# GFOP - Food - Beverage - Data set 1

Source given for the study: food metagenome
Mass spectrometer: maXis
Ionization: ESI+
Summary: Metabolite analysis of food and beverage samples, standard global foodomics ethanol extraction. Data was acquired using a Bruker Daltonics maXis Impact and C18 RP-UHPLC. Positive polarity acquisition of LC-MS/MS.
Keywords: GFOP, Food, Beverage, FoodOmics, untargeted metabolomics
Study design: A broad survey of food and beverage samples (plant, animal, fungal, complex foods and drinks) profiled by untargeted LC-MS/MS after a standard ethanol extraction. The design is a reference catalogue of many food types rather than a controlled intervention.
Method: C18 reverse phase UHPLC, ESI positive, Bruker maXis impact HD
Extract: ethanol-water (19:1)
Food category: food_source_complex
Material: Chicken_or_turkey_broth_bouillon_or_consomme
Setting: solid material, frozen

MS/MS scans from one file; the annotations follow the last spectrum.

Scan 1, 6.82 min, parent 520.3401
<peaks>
'520.340','22' (precursor)
'502.329','5' (C26H49NO6P+ (loss of H2O))
'337.275','4'
'258.111','3'
'185.077','7'
'184.074','100' (C5H15NO4P+)
'125.000','7' (C2H6O4P+)
'104.107','22' (C5H14NO+)
'86.097','4'
</peaks>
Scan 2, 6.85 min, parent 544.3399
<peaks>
'544.340','21' (precursor)
'526.329','4'
'483.248','4'
'258.110','3'
'185.077','6'
'184.074','100' (C5H15NO4P+)
'125.000','6' (C2H6O4P+)
'104.107','22' (C5H14NO+)
'86.097','4' (C5H12N+)
</peaks>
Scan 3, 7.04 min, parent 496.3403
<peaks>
'496.340','18' (precursor)
'478.330','4' (C24H49NO6P+ (loss of H2O))
'313.275','6' (C19H37O3+ (loss of C5H14NO4P))
'258.111','3'
'185.077','7'
'184.074','100' (C5H15NO4P+)
'125.000','8' (C2H6O4P+)
'104.107','22' (C5H14NO+)
'86.097','4' (C5H12N+)
</peaks>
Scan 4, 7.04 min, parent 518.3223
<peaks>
'518.323','12' (precursor)
'478.326','4'
'461.253','4'
'460.252','28'
'459.248','100' (C21H41NaO7P+ (loss of C3H9N))
'314.278','4'
'313.274','21' (C19H37O3+)
'184.074','23'
'146.982','15' (C2H5NaO4P+)
'104.107','30' (C5H14NO+)
</peaks>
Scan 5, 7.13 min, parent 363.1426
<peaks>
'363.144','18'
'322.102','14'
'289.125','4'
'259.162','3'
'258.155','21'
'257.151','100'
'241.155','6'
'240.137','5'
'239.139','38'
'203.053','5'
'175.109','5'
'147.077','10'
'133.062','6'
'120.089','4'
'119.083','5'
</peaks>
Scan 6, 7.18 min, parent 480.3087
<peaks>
'340.293','4'
'339.289','17' (C21H39O3+ (loss of C2H8NO4P))
'240.101','11' (C8H19NO5P+)
'185.075','6'
'184.074','96' (C5H15NO4P+)
'181.026','15' (C5H10O5P+)
'166.065','3'
'125.000','37' (C2H6O4P+)
'105.109','4'
'104.107','100' (C5H14NO+)
'86.097','11' (C5H12N+)
</peaks>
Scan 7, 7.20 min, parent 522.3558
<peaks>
'522.356','22' (precursor)
'504.345','5' (C26H51NO6P+ (loss of H2O))
'339.290','4' (C21H39O3+ (loss of C5H14NO4P))
'258.111','3'
'185.077','7'
'184.074','100' (C5H15NO4P+)
'125.000','6' (C2H6O4P+)
'104.107','21' (C5H14NO+)
'86.097','4'
</peaks>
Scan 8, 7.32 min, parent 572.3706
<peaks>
'572.371','30' (precursor)
'554.358','5'
'185.077','7'
'184.074','100' (C5H15NO4P+)
'177.055','6' (C10H9O3+)
'125.002','5'
'119.084','5'
'104.107','24' (C5H14NO+)
</peaks>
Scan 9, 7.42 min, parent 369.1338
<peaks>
'334.284','3'
'324.329','7'
'285.113','18' (C17H17O4+ (loss of C4H4O2))
'254.091','5'
'253.087','21' (C16H13O3+ (loss of C5H8O3))
'225.092','6' (C15H13O2+ (loss of C6H8O4))
'219.066','5' (C12H11O4+ (loss of C9H10O2))
'178.059','12'
'177.055','100' (C10H9O3+ (loss of C11H12O3))
'161.059','17'
'151.074','7'
'149.058','8'
'146.034','5'
'145.029','62' (C9H5O2+)
'137.058','4'
'117.032','13'
</peaks>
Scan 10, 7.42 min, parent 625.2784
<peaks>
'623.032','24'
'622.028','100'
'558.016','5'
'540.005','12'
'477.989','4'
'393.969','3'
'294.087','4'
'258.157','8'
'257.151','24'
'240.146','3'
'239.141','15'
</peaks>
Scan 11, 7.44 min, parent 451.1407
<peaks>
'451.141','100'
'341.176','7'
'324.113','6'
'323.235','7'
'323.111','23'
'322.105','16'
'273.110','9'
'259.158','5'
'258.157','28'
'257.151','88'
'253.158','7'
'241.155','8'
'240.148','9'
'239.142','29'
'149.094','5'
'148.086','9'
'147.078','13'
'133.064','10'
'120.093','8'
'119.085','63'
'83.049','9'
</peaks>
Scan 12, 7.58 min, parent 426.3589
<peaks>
'426.359','100' (precursor)
'368.297','3'
'367.283','9'
'353.202','7'
'265.254','4' (C18H33O+ (loss of C7H15NO3))
'247.241','4'
'216.150','3'
'201.127','9' (C14H17O+)
'173.095','6'
'159.084','6'
'147.082','10' (C10H11O+)
'144.102','14' (C7H14NO2+)
'136.087','6'
'135.080','29' (C9H11O+)
'125.096','3'
'121.102','3'
'121.063','5'
'119.086','5' (C9H11+)
'111.079','4'
'85.029','72' (C4H5O2+)
'83.050','5'
'60.086','3'
</peaks>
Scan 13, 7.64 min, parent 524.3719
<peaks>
'524.372','33' (precursor)
'506.360','6' (C26H53NO6P+ (loss of H2O))
'341.306','4'
'185.076','7'
'184.074','100' (C5H15NO4P+)
'125.000','4'
'104.108','20' (C5H14NO+)
'86.097','3'
</peaks>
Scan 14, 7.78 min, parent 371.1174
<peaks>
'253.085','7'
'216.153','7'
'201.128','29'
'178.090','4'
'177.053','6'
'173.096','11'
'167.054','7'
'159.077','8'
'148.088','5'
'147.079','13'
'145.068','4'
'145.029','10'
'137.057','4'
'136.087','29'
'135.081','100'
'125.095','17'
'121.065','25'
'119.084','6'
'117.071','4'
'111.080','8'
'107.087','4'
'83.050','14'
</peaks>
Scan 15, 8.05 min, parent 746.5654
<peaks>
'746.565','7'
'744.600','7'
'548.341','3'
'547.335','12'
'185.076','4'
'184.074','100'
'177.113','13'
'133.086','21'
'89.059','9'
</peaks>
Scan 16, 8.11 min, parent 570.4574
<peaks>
'570.455','5' (precursor)
'372.230','14'
'371.228','81' (C16H35O9+ (loss of C13H29N))
'328.206','3'
'327.201','9' (C14H31O8+)
'285.113','6'
'283.175','6' (C12H27O7+)
'239.150','7' (C10H23O6+)
'221.139','12' (C10H21O5+)
'195.124','4' (C8H19O5+)
'177.112','37' (C8H17O4+)
'177.054','6' (C10H9O3+)
'134.089','9'
'133.086','100' (C6H13O3+)
'89.061','44' (C4H9O2+)
</peaks>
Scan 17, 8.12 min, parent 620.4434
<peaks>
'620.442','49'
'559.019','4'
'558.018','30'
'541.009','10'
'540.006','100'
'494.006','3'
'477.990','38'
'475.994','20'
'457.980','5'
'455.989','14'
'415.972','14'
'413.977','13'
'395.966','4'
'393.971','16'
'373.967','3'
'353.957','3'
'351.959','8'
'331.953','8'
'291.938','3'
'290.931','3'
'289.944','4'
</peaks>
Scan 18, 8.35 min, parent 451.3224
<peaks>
'451.326','17' (precursor)
'433.306','6'
'336.241','4'
'335.238','8' (C24H31O+ (loss of C6H12O2))
'237.163','7' (C18H21+)
'233.153','12' (C15H21O2+)
'231.138','5' (C15H19O2+)
'216.145','15'
'215.144','100' (C15H19O+)
'197.132','10' (C15H17+)
'187.151','10'
'173.095','15'
'161.131','4'
'159.118','4' (C12H15+)
'159.082','4'
'155.087','7' (C12H11+)
'147.078','4'
'145.102','4' (C11H13+)
'135.081','5' (C9H11O+)
'121.104','7'
'119.086','5' (C9H11+)
'83.050','16' (C5H7O+)
</peaks>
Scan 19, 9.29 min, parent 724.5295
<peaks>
'667.491','5'
'666.485','11' (C38H69NO6P+ (loss of C3H6O))
'583.513','5' (C39H67O3+ (loss of C2H8NO4P))
'543.495','4'
'542.494','10' (C36H64NO2+ (loss of C5H11O5P))
'364.263','4'
'362.273','6'
'361.273','29' (C23H37O3+)
'339.290','4' (C21H39O3+)
'337.275','9' (C21H37O3+)
'335.258','13' (C21H35O3+)
'279.273','4'
'266.285','4' (C18H36N+)
'185.076','8'
'184.075','100' (C5H15NO4P+)
'161.134','5'
'146.985','5'
'124.999','5'
'121.100','3'
</peaks>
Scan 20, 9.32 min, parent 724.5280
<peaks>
'667.486','4'
'666.480','5'
'584.512','3'
'583.511','6' (C39H67O3+ (loss of C2H8NO4P))
'543.497','3'
'542.493','10' (C36H64NO2+ (loss of C5H11O5P))
'390.276','4'
'364.262','10' (C18H39NO4P+)
'362.278','9'
'361.274','27' (C23H37O3+)
'339.285','5'
'337.275','6' (C21H37O3+)
'335.259','16' (C21H35O3+)
'279.269','5' (C19H35O+)
'266.283','4'
'185.075','5'
'184.074','100' (C5H15NO4P+)
</peaks>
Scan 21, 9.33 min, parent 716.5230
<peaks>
'714.542','6'
'576.508','13'
'575.502','38' (C37H67O4+ (loss of C2H8NO4P))
'185.076','3'
'184.074','100' (C5H15NO4P+)
</peaks>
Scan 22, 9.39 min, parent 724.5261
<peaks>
'666.482','3'
'584.515','3'
'583.508','7' (C39H67O3+ (loss of C2H8NO4P))
'542.491','4'
'364.265','13' (C25H34NO+)
'362.279','13'
'361.274','56' (C23H37O3+)
'337.278','4'
'335.259','5' (C21H35O3+)
'330.279','3'
'279.267','7' (C19H35O+)
'269.228','3'
'266.283','4' (C18H36N+)
'203.180','8' (C15H23+)
'185.079','5'
'184.074','100' (C5H15NO4P+)
'129.056','4'
'109.101','3'
</peaks>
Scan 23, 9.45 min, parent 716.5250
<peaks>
'714.540','6'
'576.506','16'
'575.503','32' (C37H67O4+ (loss of C2H8NO4P))
'185.077','6'
'184.074','100' (C5H15NO4P+)
</peaks>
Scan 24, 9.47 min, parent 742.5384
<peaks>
'603.527','4'
'602.521','21'
'601.520','46' (C39H69O4+ (loss of C2H8NO4P))
'185.077','5'
'184.073','100' (C5H15NO4P+)
</peaks>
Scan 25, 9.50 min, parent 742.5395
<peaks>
'603.527','6'
'602.523','23'
'601.520','49' (C39H69O4+ (loss of C2H8NO4P))
'185.077','5'
'184.074','100' (C5H15NO4P+)
</peaks>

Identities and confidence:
1 (520.3401): LPC 18:2, C26H50NO7P, [M+H]+; lysophosphatidylcholine by its class-specific fragments. The chain is known only by its carbons and double bonds.
2 (544.3399): LPC 20:4, C28H50NO7P, [M+H]+; lysophosphatidylcholine by its class-specific fragments. The chain is known only by its carbons and double bonds.
3 (496.3403): Level 3: LPC 16:0 | C24H50NO7P | [M+H]+. The spectrum gives chain length, not branching or attachment site.
4 (518.3223): [M+Na]+ of C24H50NO7P. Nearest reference: LPC 16:0; the fit is partial.
5 (363.1426): No confident match or formula.
6 (480.3087): Composition C23H47NO7P+; not identified further.
7 (522.3558): Fragments are those of a lysophosphatidylcholine. Mass fits LPC 18:1, C26H52NO7P, as [M+H]+. Double-bond position and branching are not determined.
8 (572.3706): [M+H]+ of LPC 22:4, C30H54NO7P (rule-based lipid annotation). Double-bond position and branching are not determined.
9 (369.1338): C21H20O6, seen as [M+H]+. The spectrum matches curcumin, COc1cc(C=CC(=O)CC(=O)C=Cc2ccc(O)c(OC)c2)ccc1O (MSI level 2). Could also be COc1cc(C=CC(=O)C=C(O)C=Cc2ccc(O)c(OC)c2)ccc1O.
10 (625.2784): No annotation.
11 (451.1407): Not annotated.
12 (426.3589): Level 3: CAR 18:1 | C25H47NO4 | [M+H]+.
13 (524.3719): LPC 18:0, C26H54NO7P, [M+H]+; lysophosphatidylcholine by its class-specific fragments.
14 (371.1174): Unknown.
15 (746.5654): Unassigned.
16 (570.4574): C29H64NO9+; most likely C29H60O9 as [M+NH4]+. No structure assigned.
Possible structures for C29H60O9 [M+NH4]+ (probability): CCCCCCCCCCCC(C)OCCOCCOCCOCCOCCOCCOCCOCCO: 0.26; CCCCCCCCCCCCCOCCOCCOCCOCCOCCOCCOCCOCCO: 0.14; CCCCCCCCCCC(CC)OCCOCCOCCOCCOCCOCCOCCOCCO (in silico): 0.04; CCCCCCC(CCCCCC)OCCOCCOCCOCCOCCOCCOCCOCCO (in silico): 0.03; something else: 0.53
17 (620.4434): Unknown.
18 (451.3224): Composition C30H43O3+; not identified further.
19 (724.5295): Composition C41H75NO7P+; not identified further. Likely class: Glycerophospholipids.
20 (724.5280): Composition C41H75NO7P+; not identified further.
21 (716.5230): Composition C39H75NO8P+; not identified further.
22 (724.5261): Composition C41H75NO7P+; not identified further. Likely class: Glycerophospholipids.
23 (716.5250): Composition C39H75NO8P+; not identified further.
24 (742.5384): Composition C41H77NO8P+; not identified further.
25 (742.5395): Composition C41H77NO8P+; not identified further. Likely class: Glycerophospholipids.
